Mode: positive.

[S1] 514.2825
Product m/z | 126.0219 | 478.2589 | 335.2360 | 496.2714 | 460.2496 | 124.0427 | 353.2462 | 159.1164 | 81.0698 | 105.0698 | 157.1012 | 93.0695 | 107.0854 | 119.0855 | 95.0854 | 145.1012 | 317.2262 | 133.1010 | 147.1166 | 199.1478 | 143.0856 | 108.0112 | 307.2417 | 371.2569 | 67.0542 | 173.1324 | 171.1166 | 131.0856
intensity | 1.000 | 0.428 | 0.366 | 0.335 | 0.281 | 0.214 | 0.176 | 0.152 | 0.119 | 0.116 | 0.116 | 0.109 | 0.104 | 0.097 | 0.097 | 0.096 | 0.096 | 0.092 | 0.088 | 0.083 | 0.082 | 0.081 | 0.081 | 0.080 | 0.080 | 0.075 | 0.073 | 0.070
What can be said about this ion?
Likely formula C26H43NO7S ([M+H]+, ion C26H44NO7S+). Class: Steroids and steroid derivatives. Retention 318 s.
Possible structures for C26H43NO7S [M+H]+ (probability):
  7-oxo-taurodeoxycholate, CC(CCC(=O)NCCS(=O)(=O)O)C1CCC2C3C(=O)CC4CC(O)CCC4(C)C3CC(O)C12C (7%)
  CC(CCC(=O)NCCS(=O)(=O)O)C1CCC2C3C(=O)C(O)C4CC(O)CCC4(C)C3CCC12C (in silico) (6%)
  not listed (87%)
Assigned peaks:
  m/z 67.0542 C5H7+
  m/z 81.0698 C6H9+
  m/z 93.0695 C7H9+
  m/z 95.0854 C7H11+
  m/z 105.0698 C8H9+
  m/z 107.0854 C8H11+
  m/z 108.0112 C2H6NO2S+
  m/z 119.0855 C9H11+
  m/z 124.0427 C3H10NO2S+
  m/z 126.0219 C2H8NO3S+
  m/z 131.0856 C10H11+
  m/z 133.1010 C10H13+
  m/z 143.0856 C11H11+
  m/z 145.1012 C11H13+
  m/z 147.1166 C11H15+
  m/z 157.1012 C12H13+
  m/z 159.1164 C12H15+
  m/z 171.1166 C13H15+
  m/z 173.1324 C13H17+
  m/z 199.1478 C15H19+
  m/z 307.2417 C23H31+
  m/z 317.2262 C24H29+ (C2H15NO7S lost)
  m/z 335.2360 C24H31O+ (C2H13NO6S lost)
  m/z 353.2462 C24H33O2+ (C2H11NO5S lost)
  m/z 371.2569 C24H35O3+ (C2H9NO4S lost)
  m/z 460.2496 C26H38NO4S+ (3 H2O lost)
  m/z 496.2714 C26H42NO6S+ (H2O lost)

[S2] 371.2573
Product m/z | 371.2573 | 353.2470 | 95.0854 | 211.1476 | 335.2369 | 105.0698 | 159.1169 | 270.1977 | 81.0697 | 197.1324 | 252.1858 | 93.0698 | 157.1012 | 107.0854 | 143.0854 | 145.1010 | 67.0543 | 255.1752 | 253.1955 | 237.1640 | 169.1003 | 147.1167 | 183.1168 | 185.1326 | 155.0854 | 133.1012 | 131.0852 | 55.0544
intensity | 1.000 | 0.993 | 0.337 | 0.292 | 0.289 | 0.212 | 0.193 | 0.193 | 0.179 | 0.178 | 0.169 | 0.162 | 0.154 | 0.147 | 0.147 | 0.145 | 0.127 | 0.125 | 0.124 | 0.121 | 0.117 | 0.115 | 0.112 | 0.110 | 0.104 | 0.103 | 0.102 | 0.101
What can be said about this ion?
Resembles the [M+H-H2O]+ spectrum of Gitoxigenin (CC12CCC(O)CC1CCC1C2CCC2(C)C(C3=CC(=O)OC3)C(O)CC12O, m/z 373.2373); the precursor differs by +CH2 -O. Ion formula C24H35O3+. The scaffold is a hypothesis. Retention 319 s.
Assigned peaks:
  m/z 67.0543 C5H7+
  m/z 81.0697 C6H9+
  m/z 93.0698 C7H9+
  m/z 95.0854 C7H11+
  m/z 105.0698 C8H9+
  m/z 107.0854 C8H11+
  m/z 131.0852 C10H11+
  m/z 133.1012 C10H13+
  m/z 143.0854 C11H11+
  m/z 145.1010 C11H13+
  m/z 147.1167 C11H15+
  m/z 155.0854 C12H11+
  m/z 157.1012 C12H13+
  m/z 159.1169 C12H15+
  m/z 169.1003 C13H13+
  m/z 183.1168 C14H15+ (C10H20O3 lost)
  m/z 185.1326 C14H17+ (C10H18O3 lost)
  m/z 197.1324 C15H17+ (C9H18O3 lost)
  m/z 211.1476 C16H19+ (C8H16O3 lost)
  m/z 335.2369 C24H31O+ (2 H2O lost)
  m/z 353.2470 C24H33O2+ (H2O lost)
  m/z 371.2573 C24H35O3+ (precursor)

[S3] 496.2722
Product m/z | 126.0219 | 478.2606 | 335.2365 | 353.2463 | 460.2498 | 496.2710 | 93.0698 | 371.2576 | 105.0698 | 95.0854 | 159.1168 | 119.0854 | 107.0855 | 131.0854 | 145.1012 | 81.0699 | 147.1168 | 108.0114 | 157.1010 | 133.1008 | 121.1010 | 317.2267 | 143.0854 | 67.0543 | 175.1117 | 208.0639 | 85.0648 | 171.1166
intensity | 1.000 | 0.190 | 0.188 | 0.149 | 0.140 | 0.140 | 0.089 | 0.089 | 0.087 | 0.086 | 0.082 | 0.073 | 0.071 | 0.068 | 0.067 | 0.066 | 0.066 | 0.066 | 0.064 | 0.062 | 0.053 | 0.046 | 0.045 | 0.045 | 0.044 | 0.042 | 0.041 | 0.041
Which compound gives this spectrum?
Ion formula C26H42NO6S+; adduct and structure open. Class: Steroids and steroid derivatives. Retention 319 s.
Assigned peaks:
  m/z 67.0543 C5H7+
  m/z 81.0699 C6H9+
  m/z 85.0648 C5H9O+
  m/z 93.0698 C7H9+
  m/z 95.0854 C7H11+
  m/z 105.0698 C8H9+
  m/z 107.0855 C8H11+
  m/z 108.0114 C2H6NO2S+
  m/z 119.0854 C9H11+
  m/z 121.1010 C9H13+
  m/z 126.0219 C2H8NO3S+
  m/z 131.0854 C10H11+
  m/z 133.1008 C10H13+
  m/z 143.0854 C11H11+
  m/z 145.1012 C11H13+
  m/z 147.1168 C11H15+
  m/z 157.1010 C12H13+
  m/z 159.1168 C12H15+
  m/z 171.1166 C13H15+
  m/z 175.1117 C12H15O+
  m/z 208.0639 C7H14NO4S+
  m/z 317.2267 C24H29+ (C2H13NO6S lost)
  m/z 335.2365 C24H31O+ (C2H11NO5S lost)
  m/z 353.2463 C24H33O2+ (C2H9NO4S lost)
  m/z 371.2576 C24H35O3+ (C2H7NO3S lost)
  m/z 460.2498 C26H38NO4S+ (2 H2O lost)
  m/z 478.2606 C26H40NO5S+ (H2O lost)
  m/z 496.2710 C26H42NO6S+ (precursor)

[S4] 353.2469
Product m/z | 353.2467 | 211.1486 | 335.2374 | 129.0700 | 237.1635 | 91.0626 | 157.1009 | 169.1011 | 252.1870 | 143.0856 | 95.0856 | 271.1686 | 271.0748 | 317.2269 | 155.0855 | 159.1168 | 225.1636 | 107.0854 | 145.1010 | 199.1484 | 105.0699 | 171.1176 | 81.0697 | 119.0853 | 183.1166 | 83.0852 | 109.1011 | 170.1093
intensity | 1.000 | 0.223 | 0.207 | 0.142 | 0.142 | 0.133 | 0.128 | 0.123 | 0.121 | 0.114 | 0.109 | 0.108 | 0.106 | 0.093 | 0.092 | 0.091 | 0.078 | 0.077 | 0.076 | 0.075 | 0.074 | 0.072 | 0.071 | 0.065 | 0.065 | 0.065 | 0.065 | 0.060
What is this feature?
Ion formula C24H33O2+; adduct and structure open. Class: Steroids and steroid derivatives. Possibly formed in the source. Retention 320 s.
Assigned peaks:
  m/z 81.0697 C6H9+
  m/z 83.0852 C6H11+
  m/z 95.0856 C7H11+
  m/z 105.0699 C8H9+
  m/z 107.0854 C8H11+
  m/z 109.1011 C8H13+
  m/z 119.0853 C9H11+
  m/z 129.0700 C10H9+
  m/z 143.0856 C11H11+
  m/z 145.1010 C11H13+
  m/z 155.0855 C12H11+ (C12H22O2 lost)
  m/z 157.1009 C12H13+ (C12H20O2 lost)
  m/z 159.1168 C12H15+ (C12H18O2 lost)
  m/z 169.1011 C13H13+ (C11H20O2 lost)
  m/z 170.1093 C13H14+•
  m/z 171.1176 C13H15+ (C11H18O2 lost)
  m/z 183.1166 C14H15+ (C10H18O2 lost)
  m/z 199.1484 C15H19+ (C9H14O2 lost)
  m/z 211.1486 C16H19+ (C8H14O2 lost)
  m/z 225.1636 C17H21+ (C7H12O2 lost)
  m/z 237.1635 C18H21+ (C6H12O2 lost)
  m/z 252.1870 C19H24+•
  m/z 271.1686 C18H23O2+ (C6H10 lost)
  m/z 317.2269 C24H29+ (2 H2O lost)
  m/z 335.2374 C24H31O+ (H2O lost)
  m/z 353.2467 C24H33O2+ (precursor)

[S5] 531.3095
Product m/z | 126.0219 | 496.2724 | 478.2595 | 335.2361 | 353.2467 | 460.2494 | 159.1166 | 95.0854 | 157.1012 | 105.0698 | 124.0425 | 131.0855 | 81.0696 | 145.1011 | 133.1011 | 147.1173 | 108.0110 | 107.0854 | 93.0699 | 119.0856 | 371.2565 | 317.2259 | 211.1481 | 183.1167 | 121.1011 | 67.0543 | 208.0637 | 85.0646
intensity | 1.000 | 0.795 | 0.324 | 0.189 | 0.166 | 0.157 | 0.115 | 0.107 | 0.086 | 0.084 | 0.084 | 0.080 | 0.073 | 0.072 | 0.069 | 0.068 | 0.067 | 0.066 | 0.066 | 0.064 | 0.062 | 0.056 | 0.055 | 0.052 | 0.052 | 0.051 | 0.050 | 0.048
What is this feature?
Likely formula C26H43NO7S ([M+NH4]+, ion C26H47N2O7S+). Class: Steroids and steroid derivatives. Retention 321 s.
Possible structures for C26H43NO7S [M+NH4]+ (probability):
  7-oxo-taurodeoxycholate, CC(CCC(=O)NCCS(=O)(=O)O)C1CCC2C3C(=O)CC4CC(O)CCC4(C)C3CC(O)C12C (17%)
  CC(CCC(=O)NCCS(=O)(=O)O)C1CCC2C3C(=O)C(O)C4CC(O)CCC4(C)C3CCC12C (in silico) (9%)
  not listed (74%)
Assigned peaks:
  m/z 67.0543 C5H7+
  m/z 81.0696 C6H9+
  m/z 85.0646 C5H9O+
  m/z 93.0699 C7H9+
  m/z 95.0854 C7H11+
  m/z 105.0698 C8H9+
  m/z 107.0854 C8H11+
  m/z 108.0110 C2H6NO2S+
  m/z 119.0856 C9H11+
  m/z 121.1011 C9H13+
  m/z 124.0425 C3H10NO2S+
  m/z 126.0219 C2H8NO3S+
  m/z 131.0855 C10H11+
  m/z 133.1011 C10H13+
  m/z 145.1011 C11H13+
  m/z 147.1173 C11H15+
  m/z 157.1012 C12H13+
  m/z 159.1166 C12H15+
  m/z 183.1167 C14H15+
  m/z 208.0637 C7H14NO4S+
  m/z 211.1481 C16H19+
  m/z 371.2565 C24H35O3+ (C2H12N2O4S lost)
  m/z 496.2724 C26H42NO6S+ (H2O + NH3 lost)

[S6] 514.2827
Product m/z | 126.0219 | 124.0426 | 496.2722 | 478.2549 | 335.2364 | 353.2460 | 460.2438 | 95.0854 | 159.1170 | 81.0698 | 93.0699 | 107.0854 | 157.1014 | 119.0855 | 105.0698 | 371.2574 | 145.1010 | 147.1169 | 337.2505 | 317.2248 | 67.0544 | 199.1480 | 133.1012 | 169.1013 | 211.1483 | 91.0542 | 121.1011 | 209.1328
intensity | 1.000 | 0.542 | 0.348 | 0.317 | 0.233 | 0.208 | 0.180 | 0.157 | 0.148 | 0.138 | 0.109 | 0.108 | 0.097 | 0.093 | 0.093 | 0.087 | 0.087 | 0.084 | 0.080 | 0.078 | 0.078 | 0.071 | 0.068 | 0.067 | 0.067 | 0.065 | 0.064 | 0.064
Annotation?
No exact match. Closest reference: taurohyocholic acid, CC(CCC(=O)NCCS(=O)(=O)O)C1CCC2C3C(O)C(O)C4CC(O)CCC4(C)C3CCC12C ([M+H-2H2O]+ 480.2778), shifted by +34.0055 (+H2O2). That gives C26H44NO7S+. Treat the relationship as a lead only. Retention 322 s.
Assigned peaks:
  m/z 67.0544 C5H7+
  m/z 81.0698 C6H9+
  m/z 91.0542 C7H7+
  m/z 93.0699 C7H9+
  m/z 95.0854 C7H11+
  m/z 105.0698 C8H9+
  m/z 107.0854 C8H11+
  m/z 119.0855 C9H11+
  m/z 121.1011 C9H13+
  m/z 126.0219 C2H8NO3S+
  m/z 133.1012 C10H13+
  m/z 145.1010 C11H13+
  m/z 147.1169 C11H15+
  m/z 157.1014 C12H13+
  m/z 159.1170 C12H15+
  m/z 169.1013 C13H13+
  m/z 199.1480 C15H19+
  m/z 209.1328 C16H17+
  m/z 211.1483 C16H19+
  m/z 353.2460 C24H33O2+ (C2H11NO5S lost)
  m/z 371.2574 C24H35O3+ (C2H9NO4S lost)

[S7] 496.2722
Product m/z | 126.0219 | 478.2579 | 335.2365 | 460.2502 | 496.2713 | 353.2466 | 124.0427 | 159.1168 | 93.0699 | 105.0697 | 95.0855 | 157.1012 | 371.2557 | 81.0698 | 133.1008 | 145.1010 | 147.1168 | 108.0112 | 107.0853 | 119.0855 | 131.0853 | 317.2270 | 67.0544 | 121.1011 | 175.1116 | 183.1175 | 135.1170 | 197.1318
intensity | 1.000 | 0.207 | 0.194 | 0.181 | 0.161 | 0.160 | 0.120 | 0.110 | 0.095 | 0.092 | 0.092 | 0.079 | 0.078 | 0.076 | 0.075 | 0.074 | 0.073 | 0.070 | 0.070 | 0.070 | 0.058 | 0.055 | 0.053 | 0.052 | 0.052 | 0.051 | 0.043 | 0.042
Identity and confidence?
Ion formula C26H42NO6S+; adduct and structure open. Class: Steroids and steroid derivatives. Retention 323 s.
Assigned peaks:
  m/z 67.0544 C5H7+
  m/z 81.0698 C6H9+
  m/z 93.0699 C7H9+
  m/z 95.0855 C7H11+
  m/z 105.0697 C8H9+
  m/z 107.0853 C8H11+
  m/z 108.0112 C2H6NO2S+
  m/z 119.0855 C9H11+
  m/z 121.1011 C9H13+
  m/z 124.0427 C3H10NO2S+
  m/z 126.0219 C2H8NO3S+
  m/z 131.0853 C10H11+
  m/z 133.1008 C10H13+
  m/z 135.1170 C10H15+
  m/z 145.1010 C11H13+
  m/z 147.1168 C11H15+
  m/z 157.1012 C12H13+
  m/z 159.1168 C12H15+
  m/z 175.1116 C12H15O+
  m/z 183.1175 C14H15+
  m/z 197.1318 C15H17+
  m/z 317.2270 C24H29+ (C2H13NO6S lost)
  m/z 335.2365 C24H31O+ (C2H11NO5S lost)
  m/z 353.2466 C24H33O2+ (C2H9NO4S lost)
  m/z 460.2502 C26H38NO4S+ (2 H2O lost)
  m/z 496.2713 C26H42NO6S+ (precursor)

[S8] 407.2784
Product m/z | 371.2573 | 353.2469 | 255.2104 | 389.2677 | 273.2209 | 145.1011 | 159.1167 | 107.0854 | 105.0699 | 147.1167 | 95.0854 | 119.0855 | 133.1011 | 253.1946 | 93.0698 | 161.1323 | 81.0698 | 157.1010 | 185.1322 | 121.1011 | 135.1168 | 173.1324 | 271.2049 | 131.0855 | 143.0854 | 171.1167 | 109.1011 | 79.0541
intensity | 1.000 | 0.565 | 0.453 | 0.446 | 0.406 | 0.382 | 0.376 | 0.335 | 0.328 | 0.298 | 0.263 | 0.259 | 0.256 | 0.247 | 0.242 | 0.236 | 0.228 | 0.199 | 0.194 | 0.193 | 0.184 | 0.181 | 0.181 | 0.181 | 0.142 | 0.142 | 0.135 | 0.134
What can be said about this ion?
Ion formula C24H39O5+; adduct and structure open. Retention 323 s.
Assigned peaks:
  m/z 79.0541 C6H7+
  m/z 81.0698 C6H9+
  m/z 93.0698 C7H9+
  m/z 95.0854 C7H11+
  m/z 105.0699 C8H9+
  m/z 107.0854 C8H11+
  m/z 109.1011 C8H13+
  m/z 119.0855 C9H11+
  m/z 121.1011 C9H13+
  m/z 131.0855 C10H11+
  m/z 133.1011 C10H13+
  m/z 135.1168 C10H15+
  m/z 143.0854 C11H11+
  m/z 145.1011 C11H13+
  m/z 147.1167 C11H15+
  m/z 157.1010 C12H13+
  m/z 159.1167 C12H15+
  m/z 161.1323 C12H17+
  m/z 171.1167 C13H15+
  m/z 173.1324 C13H17+
  m/z 185.1322 C14H17+
  m/z 255.2104 C19H27+ (C5H12O5 lost)
  m/z 271.2049 C19H27O+ (C5H12O4 lost)
  m/z 273.2209 C19H29O+ (C5H10O4 lost)
  m/z 353.2469 C24H33O2+ (3 H2O lost)
  m/z 371.2573 C24H35O3+ (2 H2O lost)
  m/z 389.2677 C24H37O4+ (H2O lost)

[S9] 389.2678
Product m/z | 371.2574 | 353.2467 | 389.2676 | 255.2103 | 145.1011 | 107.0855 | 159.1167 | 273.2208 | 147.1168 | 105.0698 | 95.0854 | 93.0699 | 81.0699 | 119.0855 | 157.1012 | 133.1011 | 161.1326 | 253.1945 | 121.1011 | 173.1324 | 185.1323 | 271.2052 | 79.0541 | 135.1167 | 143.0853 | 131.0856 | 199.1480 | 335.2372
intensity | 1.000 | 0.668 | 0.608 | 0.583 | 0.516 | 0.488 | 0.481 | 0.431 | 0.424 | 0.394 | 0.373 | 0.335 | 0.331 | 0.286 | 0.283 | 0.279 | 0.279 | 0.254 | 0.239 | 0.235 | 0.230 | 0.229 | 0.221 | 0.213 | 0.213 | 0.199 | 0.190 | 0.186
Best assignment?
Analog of 9-acetyl-17-hydroxy-10,14-dimethyl-20-oxahexacyclo[11.9.0.0<2,10>.0<4,9>.0<14, 19>.0<19,21>]docosane (CC(=O)C12CCCCC1CC1C3CC4OC45CC(O)CCC5(C)C3CCC12C); mass difference +1.9793, +O -CH2. That gives C24H36O4 ([M+H]+). The formula is firmer than the structure. Possibly an in-source product of S8. Retention 324 s.
Assigned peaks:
  m/z 79.0541 C6H7+
  m/z 81.0699 C6H9+
  m/z 93.0699 C7H9+
  m/z 95.0854 C7H11+
  m/z 105.0698 C8H9+
  m/z 107.0855 C8H11+
  m/z 119.0855 C9H11+
  m/z 121.1011 C9H13+
  m/z 131.0856 C10H11+
  m/z 133.1011 C10H13+
  m/z 135.1167 C10H15+
  m/z 143.0853 C11H11+
  m/z 145.1011 C11H13+
  m/z 147.1168 C11H15+
  m/z 157.1012 C12H13+
  m/z 159.1167 C12H15+
  m/z 161.1326 C12H17+
  m/z 173.1324 C13H17+
  m/z 185.1323 C14H17+
  m/z 199.1480 C15H19+ (C9H18O4 lost)
  m/z 335.2372 C24H31O+ (3 H2O lost)
  m/z 353.2467 C24H33O2+ (2 H2O lost)
  m/z 371.2574 C24H35O3+ (H2O lost)
  m/z 389.2676 C24H37O4+ (precursor)

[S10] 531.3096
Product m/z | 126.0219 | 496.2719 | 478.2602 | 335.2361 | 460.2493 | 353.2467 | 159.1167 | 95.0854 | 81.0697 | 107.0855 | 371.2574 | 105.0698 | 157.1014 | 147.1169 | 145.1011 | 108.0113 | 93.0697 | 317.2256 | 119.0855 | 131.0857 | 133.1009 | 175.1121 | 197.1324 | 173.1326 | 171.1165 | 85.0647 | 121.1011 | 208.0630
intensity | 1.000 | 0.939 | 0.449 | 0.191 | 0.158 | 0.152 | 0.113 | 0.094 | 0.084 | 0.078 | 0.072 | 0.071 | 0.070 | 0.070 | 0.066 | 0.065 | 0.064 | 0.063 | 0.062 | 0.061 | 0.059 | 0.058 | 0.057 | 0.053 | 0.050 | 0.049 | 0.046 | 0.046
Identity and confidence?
Level 3: related to the [M+NH4]+ ion of a known compound, CC(CCC(=O)O)C1CCC2C3C(O)CC4CC(NCCS(=O)(=O)O)CCC4(C)C3CCC12C, with +O -H2 (+13.9793 Da). Ion C26H47N2O7S+, neutral C26H43NO7S. Likely change: CH2 oxidized to a carbonyl. The formula is firmer than the structure. Retention 324 s.
Assigned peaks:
  m/z 81.0697 C6H9+
  m/z 93.0697 C7H9+
  m/z 95.0854 C7H11+
  m/z 105.0698 C8H9+
  m/z 107.0855 C8H11+
  m/z 108.0113 C2H6NO2S+
  m/z 119.0855 C9H11+
  m/z 121.1011 C9H13+
  m/z 126.0219 C2H8NO3S+
  m/z 131.0857 C10H11+
  m/z 133.1009 C10H13+
  m/z 145.1011 C11H13+
  m/z 147.1169 C11H15+
  m/z 159.1167 C12H15+
  m/z 171.1165 C13H15+
  m/z 173.1326 C13H17+
  m/z 175.1121 C12H15O+
  m/z 371.2574 C24H35O3+ (C2H12N2O4S lost)
  m/z 460.2493 C23H40O7S+•
  m/z 478.2602 C26H40NO5S+ (2 H2O + NH3 lost)
  m/z 496.2719 C26H42NO6S+ (H2O + NH3 lost)

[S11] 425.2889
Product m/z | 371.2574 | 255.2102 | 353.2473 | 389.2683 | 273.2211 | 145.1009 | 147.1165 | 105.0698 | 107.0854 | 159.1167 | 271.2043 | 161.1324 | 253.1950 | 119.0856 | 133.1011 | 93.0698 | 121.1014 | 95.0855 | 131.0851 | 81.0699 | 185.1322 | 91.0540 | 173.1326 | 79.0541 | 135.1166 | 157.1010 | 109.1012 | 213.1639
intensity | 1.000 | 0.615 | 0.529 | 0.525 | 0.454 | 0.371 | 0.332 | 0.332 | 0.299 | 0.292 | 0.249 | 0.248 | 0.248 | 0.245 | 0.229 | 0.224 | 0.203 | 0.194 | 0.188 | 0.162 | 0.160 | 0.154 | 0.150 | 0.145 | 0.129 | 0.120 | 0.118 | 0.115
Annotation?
Ion formula C24H41O6+; adduct and structure open. Class: Steroids and steroid derivatives. Retention 324 s.
Assigned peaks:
  m/z 79.0541 C6H7+
  m/z 81.0699 C6H9+
  m/z 91.0540 C7H7+
  m/z 93.0698 C7H9+
  m/z 95.0855 C7H11+
  m/z 105.0698 C8H9+
  m/z 107.0854 C8H11+
  m/z 109.1012 C8H13+
  m/z 119.0856 C9H11+
  m/z 121.1014 C9H13+
  m/z 131.0851 C10H11+
  m/z 133.1011 C10H13+
  m/z 135.1166 C10H15+
  m/z 145.1009 C11H13+
  m/z 147.1165 C11H15+
  m/z 157.1010 C12H13+
  m/z 159.1167 C12H15+
  m/z 161.1324 C12H17+
  m/z 173.1326 C13H17+
  m/z 185.1322 C14H17+
  m/z 213.1639 C16H21+
  m/z 273.2211 C19H29O+ (C5H12O5 lost)
  m/z 353.2473 C24H33O2+ (H8O4 lost)
  m/z 371.2574 C24H35O3+ (3 H2O lost)
  m/z 389.2683 C24H37O4+ (2 H2O lost)

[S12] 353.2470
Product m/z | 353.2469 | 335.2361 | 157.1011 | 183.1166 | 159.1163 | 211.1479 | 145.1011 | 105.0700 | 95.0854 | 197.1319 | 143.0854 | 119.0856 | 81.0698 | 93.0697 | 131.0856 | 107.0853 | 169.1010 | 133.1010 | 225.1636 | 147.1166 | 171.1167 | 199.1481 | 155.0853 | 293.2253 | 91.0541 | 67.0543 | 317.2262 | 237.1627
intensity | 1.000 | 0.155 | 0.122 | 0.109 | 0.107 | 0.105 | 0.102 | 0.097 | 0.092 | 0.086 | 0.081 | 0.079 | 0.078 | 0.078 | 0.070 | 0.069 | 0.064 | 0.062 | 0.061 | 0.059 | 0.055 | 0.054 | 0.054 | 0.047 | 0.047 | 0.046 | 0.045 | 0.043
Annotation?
Ion formula C24H33O2+; adduct and structure open. Retention 325 s.
Assigned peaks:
  m/z 67.0543 C5H7+
  m/z 81.0698 C6H9+
  m/z 91.0541 C7H7+
  m/z 93.0697 C7H9+
  m/z 95.0854 C7H11+
  m/z 105.0700 C8H9+
  m/z 107.0853 C8H11+
  m/z 119.0856 C9H11+
  m/z 131.0856 C10H11+
  m/z 133.1010 C10H13+
  m/z 143.0854 C11H11+
  m/z 145.1011 C11H13+
  m/z 147.1166 C11H15+
  m/z 155.0853 C12H11+ (C12H22O2 lost)
  m/z 157.1011 C12H13+ (C12H20O2 lost)
  m/z 159.1163 C12H15+ (C12H18O2 lost)
  m/z 169.1010 C13H13+ (C11H20O2 lost)
  m/z 171.1167 C13H15+ (C11H18O2 lost)
  m/z 183.1166 C14H15+ (C10H18O2 lost)
  m/z 197.1319 C15H17+ (C9H16O2 lost)
  m/z 199.1481 C15H19+ (C9H14O2 lost)
  m/z 211.1479 C16H19+ (C8H14O2 lost)
  m/z 225.1636 C17H21+ (C7H12O2 lost)
  m/z 237.1627 C18H21+ (C6H12O2 lost)
  m/z 293.2253 C22H29+ (C2H4O2 lost)
  m/z 317.2262 C24H29+ (2 H2O lost)
  m/z 335.2361 C24H31O+ (H2O lost)
  m/z 353.2469 C24H33O2+ (precursor)

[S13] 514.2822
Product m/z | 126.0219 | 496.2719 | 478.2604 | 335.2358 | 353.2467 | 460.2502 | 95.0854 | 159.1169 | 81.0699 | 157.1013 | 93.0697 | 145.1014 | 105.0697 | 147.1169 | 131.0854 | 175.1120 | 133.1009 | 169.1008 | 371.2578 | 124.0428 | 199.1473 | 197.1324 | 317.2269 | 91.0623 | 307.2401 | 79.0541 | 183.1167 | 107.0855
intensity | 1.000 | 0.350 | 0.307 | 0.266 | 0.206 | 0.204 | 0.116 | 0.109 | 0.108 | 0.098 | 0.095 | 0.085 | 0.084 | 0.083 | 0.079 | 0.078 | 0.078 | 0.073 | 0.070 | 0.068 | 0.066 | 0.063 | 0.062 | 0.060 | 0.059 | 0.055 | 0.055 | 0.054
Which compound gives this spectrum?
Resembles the [M+H-H2O]+ spectrum of taurohyocholic acid (CC(CCC(=O)NCCS(=O)(=O)O)C1CCC2C3C(O)C(O)C4CC(O)CCC4(C)C3CCC12C, m/z 498.2884); the precursor differs by +O. That gives C26H44NO7S+. The formula is firmer than the structure. Retention 325 s.
Assigned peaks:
  m/z 79.0541 C6H7+
  m/z 81.0699 C6H9+
  m/z 93.0697 C7H9+
  m/z 95.0854 C7H11+
  m/z 105.0697 C8H9+
  m/z 107.0855 C8H11+
  m/z 126.0219 C2H8NO3S+
  m/z 131.0854 C10H11+
  m/z 133.1009 C10H13+
  m/z 145.1014 C11H13+
  m/z 147.1169 C11H15+
  m/z 157.1013 C12H13+
  m/z 159.1169 C12H15+
  m/z 169.1008 C13H13+
  m/z 175.1120 C12H15O+
  m/z 183.1167 C14H15+
  m/z 197.1324 C15H17+
  m/z 199.1473 C15H19+
  m/z 335.2358 C24H31O+ (C2H13NO6S lost)
  m/z 353.2467 C24H33O2+ (C2H11NO5S lost)

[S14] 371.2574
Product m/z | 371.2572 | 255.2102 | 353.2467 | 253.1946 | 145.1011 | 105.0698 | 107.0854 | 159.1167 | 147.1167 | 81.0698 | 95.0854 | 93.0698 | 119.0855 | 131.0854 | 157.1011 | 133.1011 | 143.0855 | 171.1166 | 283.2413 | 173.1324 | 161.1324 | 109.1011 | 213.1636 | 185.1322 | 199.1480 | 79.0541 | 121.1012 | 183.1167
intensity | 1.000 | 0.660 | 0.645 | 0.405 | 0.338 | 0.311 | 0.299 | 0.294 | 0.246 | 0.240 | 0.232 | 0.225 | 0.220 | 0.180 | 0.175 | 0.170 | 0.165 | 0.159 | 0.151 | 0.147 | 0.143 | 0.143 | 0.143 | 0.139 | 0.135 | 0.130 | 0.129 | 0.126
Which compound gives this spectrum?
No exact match. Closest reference: 9-acetyl-17-hydroxy-10,14-dimethyl-20-oxahexacyclo[11.9.0.0<2,10>.0<4,9>.0<14, 19>.0<19,21>]docosane, CC(=O)C12CCCCC1CC1C3CC4OC45CC(O)CCC5(C)C3CCC12C ([M+H-H2O]+ 369.2788), shifted by +1.9793 (+O -CH2). That gives C24H35O3+. Treat the relationship as a lead only. Co-elutes with S8, which gives this ion as a fragment: possibly formed in the source. Retention 326 s.
Assigned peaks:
  m/z 79.0541 C6H7+
  m/z 81.0698 C6H9+
  m/z 93.0698 C7H9+
  m/z 95.0854 C7H11+
  m/z 105.0698 C8H9+
  m/z 107.0854 C8H11+
  m/z 109.1011 C8H13+
  m/z 119.0855 C9H11+
  m/z 121.1012 C9H13+
  m/z 131.0854 C10H11+
  m/z 133.1011 C10H13+
  m/z 143.0855 C11H11+
  m/z 145.1011 C11H13+
  m/z 147.1167 C11H15+
  m/z 157.1011 C12H13+
  m/z 159.1167 C12H15+
  m/z 161.1324 C12H17+
  m/z 171.1166 C13H15+
  m/z 173.1324 C13H17+ (C11H18O3 lost)
  m/z 183.1167 C14H15+ (C10H20O3 lost)
  m/z 185.1322 C14H17+ (C10H18O3 lost)
  m/z 199.1480 C15H19+ (C9H16O3 lost)
  m/z 213.1636 C16H21+ (C8H14O3 lost)
  m/z 353.2467 C24H33O2+ (H2O lost)
  m/z 371.2572 C24H35O3+ (precursor)

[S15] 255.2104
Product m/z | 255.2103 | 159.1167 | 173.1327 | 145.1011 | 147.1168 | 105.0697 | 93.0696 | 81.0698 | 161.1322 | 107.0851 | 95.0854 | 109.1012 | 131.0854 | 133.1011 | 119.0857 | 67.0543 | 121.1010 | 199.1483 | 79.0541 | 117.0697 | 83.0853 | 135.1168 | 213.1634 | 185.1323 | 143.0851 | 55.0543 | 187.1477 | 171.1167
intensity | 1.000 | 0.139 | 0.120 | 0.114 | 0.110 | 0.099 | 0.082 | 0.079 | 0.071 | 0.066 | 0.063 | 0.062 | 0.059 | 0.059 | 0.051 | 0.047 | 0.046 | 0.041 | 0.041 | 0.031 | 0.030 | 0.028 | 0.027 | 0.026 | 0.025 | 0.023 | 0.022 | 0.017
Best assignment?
Ion formula C19H27+; adduct and structure open. Retention 326 s.
Assigned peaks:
  m/z 55.0543 C4H7+
  m/z 67.0543 C5H7+ (C14H20 lost)
  m/z 79.0541 C6H7+ (C13H20 lost)
  m/z 81.0698 C6H9+ (C13H18 lost)
  m/z 83.0853 C6H11+ (C13H16 lost)
  m/z 93.0696 C7H9+ (C12H18 lost)
  m/z 95.0854 C7H11+ (C12H16 lost)
  m/z 105.0697 C8H9+ (C11H18 lost)
  m/z 107.0851 C8H11+ (C11H16 lost)
  m/z 109.1012 C8H13+ (C11H14 lost)
  m/z 117.0697 C9H9+ (C10H18 lost)
  m/z 119.0857 C9H11+ (C10H16 lost)
  m/z 121.1010 C9H13+ (C10H14 lost)
  m/z 131.0854 C10H11+ (C9H16 lost)
  m/z 133.1011 C10H13+ (C9H14 lost)
  m/z 135.1168 C10H15+ (C9H12 lost)
  m/z 143.0851 C11H11+ (C8H16 lost)
  m/z 145.1011 C11H13+ (C8H14 lost)
  m/z 147.1168 C11H15+ (C8H12 lost)
  m/z 159.1167 C12H15+ (C7H12 lost)
  m/z 161.1322 C12H17+ (C7H10 lost)
  m/z 171.1167 C13H15+ (C6H12 lost)
  m/z 173.1327 C13H17+ (C6H10 lost)
  m/z 185.1323 C14H17+ (C5H10 lost)
  m/z 187.1477 C14H19+ (C5H8 lost)
  m/z 199.1483 C15H19+ (C4H8 lost)
  m/z 213.1634 C16H21+ (C3H6 lost)
  m/z 255.2103 C19H27+ (precursor)

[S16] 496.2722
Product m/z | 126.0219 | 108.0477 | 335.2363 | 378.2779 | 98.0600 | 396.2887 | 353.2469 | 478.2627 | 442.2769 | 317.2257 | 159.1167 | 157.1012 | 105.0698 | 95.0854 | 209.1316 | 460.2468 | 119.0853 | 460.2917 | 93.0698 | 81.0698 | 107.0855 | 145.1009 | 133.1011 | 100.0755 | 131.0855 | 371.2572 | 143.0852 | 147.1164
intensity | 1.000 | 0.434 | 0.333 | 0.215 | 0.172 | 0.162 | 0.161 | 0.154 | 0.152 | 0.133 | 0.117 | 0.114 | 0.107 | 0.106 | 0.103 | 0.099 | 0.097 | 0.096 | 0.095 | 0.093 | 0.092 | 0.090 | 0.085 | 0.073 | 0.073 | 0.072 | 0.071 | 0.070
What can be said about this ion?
Ion formula C26H42NO6S+; adduct and structure open. Class: Steroids and steroid derivatives. Retention 327 s.
Assigned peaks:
  m/z 81.0698 C6H9+
  m/z 93.0698 C7H9+
  m/z 95.0854 C7H11+
  m/z 98.0600 C5H8NO+
  m/z 100.0755 C5H10NO+
  m/z 105.0698 C8H9+
  m/z 107.0855 C8H11+
  m/z 108.0477 C3H10NOS+
  m/z 119.0853 C9H11+
  m/z 126.0219 C2H8NO3S+
  m/z 131.0855 C10H11+
  m/z 133.1011 C10H13+
  m/z 143.0852 C11H11+
  m/z 145.1009 C11H13+
  m/z 147.1164 C11H15+
  m/z 157.1012 C12H13+
  m/z 159.1167 C12H15+
  m/z 209.1316 C16H17+
  m/z 317.2257 C24H29+ (C2H13NO6S lost)
  m/z 335.2363 C24H31O+ (C2H11NO5S lost)
  m/z 353.2469 C24H33O2+ (C2H9NO4S lost)
  m/z 371.2572 C24H35O3+ (C2H7NO3S lost)
  m/z 396.2887 C26H38NO2+ (H4O4S lost)
  m/z 478.2627 C26H40NO5S+ (H2O lost)

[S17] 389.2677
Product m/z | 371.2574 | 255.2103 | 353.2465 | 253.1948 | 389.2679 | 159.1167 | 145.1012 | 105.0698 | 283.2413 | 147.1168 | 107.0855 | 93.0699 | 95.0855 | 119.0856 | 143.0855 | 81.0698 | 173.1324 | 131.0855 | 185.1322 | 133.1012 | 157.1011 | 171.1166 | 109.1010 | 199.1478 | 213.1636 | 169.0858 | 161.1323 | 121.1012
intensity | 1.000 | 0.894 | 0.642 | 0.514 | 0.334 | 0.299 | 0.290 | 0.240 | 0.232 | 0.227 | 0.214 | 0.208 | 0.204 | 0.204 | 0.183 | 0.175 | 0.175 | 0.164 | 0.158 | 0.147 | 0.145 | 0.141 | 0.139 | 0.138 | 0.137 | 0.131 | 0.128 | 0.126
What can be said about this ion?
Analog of 9-acetyl-17-hydroxy-10,14-dimethyl-20-oxahexacyclo[11.9.0.0<2,10>.0<4,9>.0<14, 19>.0<19,21>]docosane (CC(=O)C12CCCCC1CC1C3CC4OC45CC(O)CCC5(C)C3CCC12C); mass difference +1.9793, +O -CH2. Likely C24H36O4, observed as [M+H]+. The link is tentative. Possibly an in-source product of S11. Retention 327 s.
Assigned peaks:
  m/z 81.0698 C6H9+
  m/z 93.0699 C7H9+
  m/z 95.0855 C7H11+
  m/z 105.0698 C8H9+
  m/z 107.0855 C8H11+
  m/z 109.1010 C8H13+
  m/z 119.0856 C9H11+
  m/z 121.1012 C9H13+
  m/z 131.0855 C10H11+
  m/z 133.1012 C10H13+
  m/z 143.0855 C11H11+
  m/z 145.1012 C11H13+
  m/z 147.1168 C11H15+
  m/z 157.1011 C12H13+
  m/z 159.1167 C12H15+
  m/z 161.1323 C12H17+
  m/z 171.1166 C13H15+
  m/z 173.1324 C13H17+
  m/z 185.1322 C14H17+
  m/z 199.1478 C15H19+ (C9H18O4 lost)
  m/z 213.1636 C16H21+ (C8H16O4 lost)
  m/z 353.2465 C24H33O2+ (2 H2O lost)
  m/z 371.2574 C24H35O3+ (H2O lost)
  m/z 389.2679 C24H37O4+ (precursor)

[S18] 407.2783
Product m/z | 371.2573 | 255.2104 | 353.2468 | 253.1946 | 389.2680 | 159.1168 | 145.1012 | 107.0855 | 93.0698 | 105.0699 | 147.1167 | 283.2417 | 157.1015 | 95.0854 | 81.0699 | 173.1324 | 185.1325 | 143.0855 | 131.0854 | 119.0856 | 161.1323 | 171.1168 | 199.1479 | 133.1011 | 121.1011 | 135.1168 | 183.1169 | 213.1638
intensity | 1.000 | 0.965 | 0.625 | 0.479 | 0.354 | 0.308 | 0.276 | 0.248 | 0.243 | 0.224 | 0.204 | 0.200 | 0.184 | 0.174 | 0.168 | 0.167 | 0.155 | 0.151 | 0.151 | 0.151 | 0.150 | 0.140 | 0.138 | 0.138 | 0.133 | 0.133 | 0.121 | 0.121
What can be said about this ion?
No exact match. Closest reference: cholic acid, CC(CCC(=O)O)C1CCC2C3C(O)CC4CC(O)CCC4(C)C3CC(O)C12C ([M+H-H2O]+ 391.2843), shifted by +15.9949 (+O). That gives C24H39O5+. The formula is firmer than the structure. Retention 327 s.
Assigned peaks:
  m/z 81.0699 C6H9+
  m/z 93.0698 C7H9+
  m/z 95.0854 C7H11+
  m/z 105.0699 C8H9+
  m/z 107.0855 C8H11+
  m/z 119.0856 C9H11+
  m/z 121.1011 C9H13+
  m/z 131.0854 C10H11+
  m/z 133.1011 C10H13+
  m/z 135.1168 C10H15+
  m/z 143.0855 C11H11+
  m/z 145.1012 C11H13+
  m/z 147.1167 C11H15+
  m/z 157.1015 C12H13+
  m/z 159.1168 C12H15+
  m/z 161.1323 C12H17+
  m/z 171.1168 C13H15+
  m/z 173.1324 C13H17+
  m/z 183.1169 C14H15+
  m/z 185.1325 C14H17+
  m/z 199.1479 C15H19+
  m/z 213.1638 C16H21+ (C8H18O5 lost)
  m/z 353.2468 C24H33O2+ (3 H2O lost)
  m/z 371.2573 C24H35O3+ (2 H2O lost)
  m/z 389.2680 C24H37O4+ (H2O lost)

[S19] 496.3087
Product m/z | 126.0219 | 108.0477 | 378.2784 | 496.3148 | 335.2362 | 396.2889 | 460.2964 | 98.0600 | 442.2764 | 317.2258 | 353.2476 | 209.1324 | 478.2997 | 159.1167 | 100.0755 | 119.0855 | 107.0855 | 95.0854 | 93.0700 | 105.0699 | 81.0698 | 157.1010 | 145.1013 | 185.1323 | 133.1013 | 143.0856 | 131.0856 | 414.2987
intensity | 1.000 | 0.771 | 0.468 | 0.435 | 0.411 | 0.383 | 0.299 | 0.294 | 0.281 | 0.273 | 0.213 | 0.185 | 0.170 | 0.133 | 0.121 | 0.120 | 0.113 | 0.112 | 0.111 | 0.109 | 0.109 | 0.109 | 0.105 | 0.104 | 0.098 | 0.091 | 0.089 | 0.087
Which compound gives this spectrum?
Tentative composition C27H46NO5S+. Retention 327 s.
Assigned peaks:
  m/z 81.0698 C6H9+
  m/z 93.0700 C7H9+
  m/z 95.0854 C7H11+
  m/z 98.0600 C5H8NO+
  m/z 100.0755 C5H10NO+
  m/z 105.0699 C8H9+
  m/z 107.0855 C8H11+
  m/z 108.0477 C3H10NOS+
  m/z 119.0855 C9H11+
  m/z 126.0219 C2H8NO3S+
  m/z 131.0856 C10H11+
  m/z 133.1013 C10H13+
  m/z 143.0856 C11H11+
  m/z 145.1013 C11H13+
  m/z 157.1010 C12H13+
  m/z 159.1167 C12H15+
  m/z 185.1323 C14H17+
  m/z 209.1324 C16H17+
  m/z 317.2258 C24H29+ (C3H17NO5S lost)
  m/z 335.2362 C24H31O+ (C3H15NO4S lost)
  m/z 353.2476 C24H33O2+ (C3H13NO3S lost)
  m/z 378.2784 C26H36NO+ (CH10O4S lost)
  m/z 396.2889 C26H38NO2+ (CH8O3S lost)
  m/z 414.2987 C26H40NO3+ (CH6O2S lost)
  m/z 442.2764 C27H40NO2S+ (3 H2O lost)
  m/z 478.2997 C27H44NO4S+ (H2O lost)

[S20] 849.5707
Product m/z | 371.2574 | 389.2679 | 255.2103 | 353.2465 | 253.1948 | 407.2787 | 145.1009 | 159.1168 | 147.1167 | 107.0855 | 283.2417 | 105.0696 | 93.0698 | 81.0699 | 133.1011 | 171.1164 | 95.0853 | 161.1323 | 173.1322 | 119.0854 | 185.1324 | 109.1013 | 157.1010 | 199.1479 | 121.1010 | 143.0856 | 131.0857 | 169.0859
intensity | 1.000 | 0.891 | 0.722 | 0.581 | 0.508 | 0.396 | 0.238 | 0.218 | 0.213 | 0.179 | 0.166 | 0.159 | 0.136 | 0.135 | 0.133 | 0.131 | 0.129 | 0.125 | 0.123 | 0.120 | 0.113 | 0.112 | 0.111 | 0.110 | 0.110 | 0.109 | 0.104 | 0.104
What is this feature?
Ion formula C48H81O12+; adduct and structure open. Retention 328 s.
Assigned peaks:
  m/z 81.0699 C6H9+
  m/z 93.0698 C7H9+
  m/z 95.0853 C7H11+
  m/z 105.0696 C8H9+
  m/z 107.0855 C8H11+
  m/z 109.1013 C8H13+
  m/z 119.0854 C9H11+
  m/z 121.1010 C9H13+
  m/z 131.0857 C10H11+
  m/z 133.1011 C10H13+
  m/z 143.0856 C11H11+
  m/z 145.1009 C11H13+
  m/z 147.1167 C11H15+
  m/z 157.1010 C12H13+
  m/z 159.1168 C12H15+
  m/z 161.1323 C12H17+
  m/z 169.0859 C9H13O3+
  m/z 171.1164 C13H15+
  m/z 173.1322 C13H17+
  m/z 185.1324 C14H17+
  m/z 199.1479 C15H19+
  m/z 253.1948 C19H25+
  m/z 255.2103 C19H27+
  m/z 283.2417 C21H31+
  m/z 353.2465 C24H33O2+
  m/z 371.2574 C24H35O3+
  m/z 389.2679 C24H37O4+
  m/z 407.2787 C24H39O5+

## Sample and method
Organism or sample type: Mus musculus
MS platform: Q Exactive
Extract: 70% methanol
Material: gallbladder
Project: BAAT knockout mouse metabolome
